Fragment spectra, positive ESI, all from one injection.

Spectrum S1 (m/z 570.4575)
strong (>30%): 89.060 [C4H9O2+] 133.086 [C6H13O3+]
medium (5-30%): 177.112 [C8H17O4+] 371.227 [C16H35O9+]
weak (<5%): 73.065 87.044 90.063 131.071 134.089 178.116 221.138 283.175 327.201 372.231
-> Likely formula C29H60O9 ([M+NH4]+, ion C29H64NO9+). Elutes at 6.2 min.
Ranked candidates for C29H60O9 [M+NH4]+: CCCCCCCCCCCC(C)OCCOCCOCCOCCOCCOCCOCCOCCO, p=0.26 | CCCCCCCCCCCCCOCCOCCOCCOCCOCCOCCOCCOCCO, p=0.14 | CCCCCCCCCCC(CC)OCCOCCOCCOCCOCCOCCOCCOCCO (in silico), p=0.04 | CCCCCCC(CCCCCC)OCCOCCOCCOCCOCCOCCOCCOCCO (in silico), p=0.03 | other, p=0.53

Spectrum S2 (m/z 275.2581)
strong (>30%): 57.070 [C4H9+] 59.050 [C3H7O+] 71.086 [C5H11+] 85.101 [C6H13+]
medium (5-30%): 57.034 [C3H5O+] 60.053 61.070 67.901 68.013 72.089 77.081 79.904 80.948 89.060 90.977 117.091 [C6H13O2+] 135.102 [C6H15O3+] 141.164 [C10H21+] 157.050 198.903 208.066 249.226
-> Likely formula C16H34O3 ([M+H]+, ion C16H35O3+). Elutes at 6.1 min.
Ranked candidates for C16H34O3 [M+H]+: 1-(1-decoxypropan-2-yloxy)propan-2-ol, CCCCCCCCCCOCC(C)OCC(C)O, p=0.36 | 2-(2-dodecoxyethoxy)ethanol, CCCCCCCCCCCCOCCOCCO, p=0.08 | 2-(2-decoxypropoxy)propan-1-ol, CCCCCCCCCCOC(C)COC(C)CO, p=0.04 | other, p=0.52

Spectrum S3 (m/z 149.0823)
strong (>30%): 67.029 [C3H3N2+ loss of C4H6N2]
medium (5-30%): 66.034 [C4H4N+ loss of C3H5N3] 107.060 [C6H7N2+ loss of CH2N2] 108.056 [C5H6N3+ loss of C2H3N] 108.068 [C6H8N2+•] 109.076 [C6H9N2+ loss of CN2] 122.071 [C6H8N3+ loss of HCN] 149.082 [C7H9N4+ (precursor)]
weak (<5%): 68.033 68.050 69.045 80.050 81.045 82.053 83.060 95.060 105.070 109.063 110.071 110.084 111.079 121.076 123.075 123.092 124.087 125.071 133.076 134.071 140.082 141.054
-> Ion formula C7H9N4+; adduct and structure open. Elutes at 7.3 min.

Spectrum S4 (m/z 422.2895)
strong (>30%): 90.977 109.101 [C8H13+] 127.112 [C8H15O+] 149.024 [C8H5O3+]
medium (5-30%): 53.028 56.965 57.070 [C4H9+] 69.070 [C5H9+] 71.086 [C5H11+] 82.945 83.086 [C6H11+] 89.060 108.860 110.105 113.096 [C7H13O+] 128.115 133.086 137.023 [C7H5O3+] 155.010 158.964 218.920 239.149 319.209 347.146 409.765 414.674
-> Ion formula C24H40NO5+; adduct and structure open. Elutes at 6.5 min.
Ranked candidates for C24H36O5 [M+NH4]+: CCCCC(CC)COC(=O)c1ccccc1C(=O)OCC(CC)CCC(C)=O (in silico), p=0.11 | other, p=0.89

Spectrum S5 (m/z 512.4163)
strong (>30%): 89.060 [C4H9O2+] 133.086 [C6H13O3+]
medium (5-30%): 177.112 [C8H17O4+] 327.201 [C14H31O8+]
weak (<5%): 87.044 90.063 131.071 134.089 178.115 221.138 239.149 283.175 328.205
-> Likely formula C26H54O8 ([M+NH4]+, ion C26H58NO8+). Class: Organooxygen compounds. Elutes at 5.9 min.
Ranked candidates for C26H54O8 [M+NH4]+: Dodecylheptaglycol, CCCCCCCCCCCCOCCOCCOCCOCCOCCOCCOCCO, p=0.30 | CCCCCCCCCCC(C)OCCOCCOCCOCCOCCOCCOCCO (in silico), p=0.05 | other, p=0.65

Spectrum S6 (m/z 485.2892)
strong (>30%): 133.101 [C10H13+]
medium (5-30%): 89.060 90.977 91.054 [C7H7+] 133.086 134.104 149.096 [C10H13O+] 284.178
weak (<5%): 57.070 59.086 64.978 64.990 78.924 80.948 85.065 87.044 90.063 105.070 [C8H9+] 109.065 134.089 167.900 240.965 250.989 283.175 327.736 417.382
-> Level 3: C29H40O6 | [M+H]+ | CCCc1ccc(C2OC(C(O)CO)C3OC(c4ccc(CCC)cc4)OC(CCC)C3O2)cc1 or isomer. Elutes at 6.3 min.

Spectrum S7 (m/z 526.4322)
strong (>30%): 89.060 133.086
medium (5-30%): 177.112 327.201 [C14H31O8+] 328.204
weak (<5%): 57.070 71.086 85.101 87.044 90.063 90.977 131.070 134.089 178.115 221.139 239.149 283.175
-> Likely formula C27H56O8 ([M+NH4]+, ion C27H60NO8+). Class: Organooxygen compounds. Elutes at 6.2 min.
Ranked candidates for C27H56O8 [M+NH4]+: CCCCCCCCCCCCCOCCOCCOCCOCCOCCOCCOCCO, p=0.19 | CCCCCCCCCCCC(C)OCCOCCOCCOCCOCCOCCOCCO (in silico), p=0.10 | other, p=0.71

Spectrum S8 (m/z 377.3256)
strong (>30%): 89.060 133.086 195.123 [C8H19O5+]
medium (5-30%): 90.977 107.070 [C4H11O3+] 151.097 [C6H15O4+] 177.112
weak (<5%): 57.070 67.978 77.077 80.083 80.948 90.063 106.951 110.963 132.005 134.089 158.964 168.200 174.938 184.889 196.126 199.814 201.237 240.902 243.746 280.981 313.102 321.108 334.681
-> Likely formula C21H44O5 ([M+H]+, ion C21H45O5+). Elutes at 6.3 min.
Ranked candidates for C21H44O5 [M+H]+: 2-[2-[2-(2-tridecoxyethoxy)ethoxy]ethoxy]ethanol, CCCCCCCCCCCCCOCCOCCOCCOCCO, p=0.46 | 2-[2-[2-[2-(11-methyldodecoxy)ethoxy]ethoxy]ethoxy]ethanol, CC(C)CCCCCCCCCCOCCOCCOCCOCCO, p=0.03 | other, p=0.51

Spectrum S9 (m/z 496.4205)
strong (>30%): 89.060 133.086 283.175 [C12H27O7+]
medium (5-30%): 177.112 284.178
weak (<5%): 57.070 71.086 87.044 90.063 134.089 151.096 178.116 195.123 239.149
-> Likely formula C26H54O7 ([M+NH4]+, ion C26H58NO7+). Class: Organooxygen compounds. Elutes at 6.6 min.
Ranked candidates for C26H54O7 [M+NH4]+: 3,6,9,12,15,18-Hexaoxadotriacontan-1-ol, CCCCCCCCCCCCCCOCCOCCOCCOCCOCCOCCO, p=0.30 | CCCCCCCCCCCCC(C)OCCOCCOCCOCCOCCOCCO (in silico), p=0.07 | other, p=0.63

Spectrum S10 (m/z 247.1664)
strong (>30%): 124.087 [C6H10N3+]
medium (5-30%): 107.967 125.090 137.082 [C6H9N4+] 161.082 [C8H9N4+ loss of C4H10N2] 179.093 205.120 [C9H13N6+ loss of C3H6] 220.119 247.166 [C12H19N6+ (precursor)]
weak (<5%): 55.006 74.999 79.054 79.098 81.070 83.061 95.060 138.916 148.087 [C8H10N3+ loss of C4H9N3] 162.085 167.994 178.109 204.124 207.088
-> Ion formula C12H19N6+; adduct and structure open. Elutes at 7.3 min.

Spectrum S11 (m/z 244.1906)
strong (>30%): 69.070 [C5H9+] 81.070 [C6H9+] 83.086 [C6H11+] 97.101 [C7H13+] 107.967 121.101 [C9H13+] 162.907 163.148 [C12H19+ loss of CH7NO3] 181.159 [C12H21O+ loss of CH5NO2] 226.180 [C13H24NO2+ loss of H2O]
medium (5-30%): 55.055 [C4H7+] 57.070 [C4H9+] 67.055 [C5H7+] 71.049 [C4H7O+] 79.054 [C6H7+] 82.073 85.065 [C5H9O+] 90.977 93.070 [C7H9+] 95.086 [C7H11+] 97.065 [C6H9O+] 107.086 [C8H11+] 109.101 [C8H13+] 111.081 [C7H11O+] 111.117 [C8H15+] 123.117 [C9H15+] 125.096 [C8H13O+] 135.117 [C10H15+] 164.152 167.994 180.175 [C12H22N+ loss of CH2O2 + H2O] 184.889 198.186 [C12H24NO+ loss of CH2O2] 209.154 [C13H21O2+ loss of H2O + NH3] 227.184 244.191 [C13H26NO3+ (precursor)]
-> Likely formula C13H25NO3 ([M+H]+, ion C13H26NO3+). Elutes at 7.0 min.
Ranked candidates for C13H25NO3 [M+H]+: 13-amino-13-oxotridecanoic acid, NC(=O)CCCCCCCCCCCC(=O)O (in silico), p=0.13 | other, p=0.87

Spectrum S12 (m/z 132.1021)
strong (>30%): 86.097 [C5H12N+ loss of CH2O2]
medium (5-30%): 62.929 88.004 89.002 97.010 115.964 121.966
weak (<5%): 64.928 69.070 78.999 79.018 87.100 98.007 100.014 103.956 117.960 123.965 132.102 [C6H14NO2+ (precursor)]
-> Likely formula C6H13NO2 ([M+H]+, ion C6H14NO2+). Class: Carboxylic acids and derivatives. Elutes at 5.8 min.
Ranked candidates for C6H13NO2 [M+H]+: Leucine, CC(C)CC(N)C(=O)O, p=0.13 | Isoleucine, CCC(C)C(N)C(=O)O, p=0.06 | Norleucine, CCCCC(N)C(=O)O, p=0.04 | other, p=0.77

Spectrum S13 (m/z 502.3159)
strong (>30%): 133.101 [C10H13+]
medium (5-30%): 85.065 [C5H9O+] 91.054 [C7H7+] 111.080 127.075 134.105 149.096 [C10H13O+] 153.091 [C9H13O2+] 171.102 [C9H15O3+] 189.112 [C9H17O4+]
weak (<5%): 55.055 57.034 57.070 67.054 69.034 69.070 79.054 [C6H7+] 81.070 83.049 83.086 85.028 93.070 95.085 99.044 103.039 105.070 [C8H9+] 107.086 109.065 [C7H9O+] 123.080 125.096 129.091 135.081 147.081 [C10H11O+] 150.099 172.105 337.200
-> [M+NH4]+ of C29H40O6; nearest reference CCCc1ccc(C2OC(C(O)CO)C3OC(c4ccc(CCC)cc4)OC(CCC)C3O2)cc1, or a close isomer. Elutes at 6.3 min.

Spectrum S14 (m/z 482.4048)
strong (>30%): 89.060 133.086 240.232 [C15H30NO+] 283.175 [C12H27O7+]
medium (5-30%): 54.037 78.911 87.021 90.977 91.892 144.873 163.027 177.112 177.800 226.180 [C13H24NO2+] 241.235 255.232 [C16H31O2+] 258.243 [C15H32NO2+] 278.096 284.179 290.975 444.256 480.663
-> Ion formula C25H56NO7+; adduct and structure open. Elutes at 6.7 min.

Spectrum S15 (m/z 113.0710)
strong (>30%): 69.045 [C3H5N2+ loss of C2H4O] 70.065 [C4H8N+ loss of HNCO] 83.060 [C4H7N2+ loss of CH2O] 95.060 [C5H7N2+ loss of H2O] 113.071 [C5H9N2O+ (precursor)]
medium (5-30%): 54.034 [C3H4N+ loss of C2H5NO] 56.050 [C3H6N+ loss of C2H3NO] 58.066 [C3H8N+ loss of C2HNO] 68.050 [C4H6N+ loss of CH3NO] 71.061 [C3H7N2+ loss of C2H2O] 72.081 85.076 [C4H9N2+ loss of CO] 89.002 90.001 96.081 97.076
weak (<5%): 55.055 57.045 59.061 60.045 69.070 72.045 72.064 72.068 73.076 79.054 81.057 84.064 84.081 86.060 90.003 91.001 94.065 98.007 99.006
-> Ion formula C5H9N2O+; adduct and structure open. Elutes at 7.2 min.

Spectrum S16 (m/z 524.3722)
strong (>30%): 104.107 [C5H14NO+] 184.074 [C5H15NO4P+]
medium (5-30%): 60.081 [C3H10N+] 86.096 [C5H12N+] 125.000 [C2H6O4P+] 185.077 524.372 [C26H55NO7P+ (precursor)]
weak (<5%): 57.070 71.086 88.039 105.110 258.110 341.305 506.361
-> Level 3: LPC 18:0 | C26H54NO7P | [M+H]+. Elutes at 5.8 min.

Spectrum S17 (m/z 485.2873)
strong (>30%): 313.273 [C19H37O3+]
medium (5-30%): 57.070 71.086 81.070 85.101 95.085 98.984 155.010 [C3H8O5P+] 314.277
weak (<5%): 57.034 60.994 64.978 67.054 69.070 74.036 83.086 85.043 89.060 90.977 91.891 97.101 103.075 109.101 [C8H13+] 123.117 141.127 169.122 179.781 193.876 239.236 [C16H31O+] 247.058 [C6H16O8P+] 288.922 368.751 449.266 [C22H42O7P+ loss of 2 H2O]
-> Level 3: C22H45O9P | [M+H]+ | LPG 16:0 or isomer. Elutes at 5.7 min.

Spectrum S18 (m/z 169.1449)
strong (>30%): 59.061 [C2H7N2+] 83.061 [C4H7N2+ loss of C4H10N2] 98.071 [C4H8N3+ loss of C4H9N] 111.092 [C6H11N2+ loss of C2H6N2] 124.087 [C6H10N3+ loss of C2H7N]
medium (5-30%): 56.050 [C3H6N+] 68.050 [C4H6N+] 70.065 [C4H8N+ loss of C4H9N3] 72.081 [C4H10N+ loss of C4H7N3] 82.065 [C5H8N+ loss of C3H9N3] 84.044 84.081 [C5H10N+ loss of C3H7N3] 85.076 [C4H9N2+ loss of C4H8N2] 86.096 [C5H12N+ loss of C3H5N3] 89.060 97.076 [C5H9N2+ loss of C3H8N2] 99.055 99.092 [C5H11N2+ loss of C3H6N2] 100.087 [C4H10N3+ loss of C4H7N] 100.112 [C6H14N+ loss of C2H3N3] 109.076 [C6H9N2+ loss of C2H8N2] 110.071 [C5H8N3+ loss of C3H9N] 110.097 [C7H12N+ loss of CH5N3] 111.055 112.095 113.107 [C6H13N2+ loss of C2H4N2] 122.071 125.071 126.086 126.103 [C6H12N3+ loss of C2H5N] 127.087 128.082 128.118 [C6H14N3+ loss of C2H3N] 151.098 152.118 [C8H14N3+ loss of NH3] 169.145 [C8H17N4+ (precursor)]
-> Ion formula C8H17N4+; adduct and structure open. Elutes at 7.2 min.

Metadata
Sample origin: Homo sapiens
Mass spectrometer: Q Exactive
Study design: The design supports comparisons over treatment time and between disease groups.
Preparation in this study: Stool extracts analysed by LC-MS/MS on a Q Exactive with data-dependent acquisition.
Clinical group: Crohn's disease
Time: week 0
Material: feces
Dataset: Untargeted Metabolomics Samples UCSD
Repository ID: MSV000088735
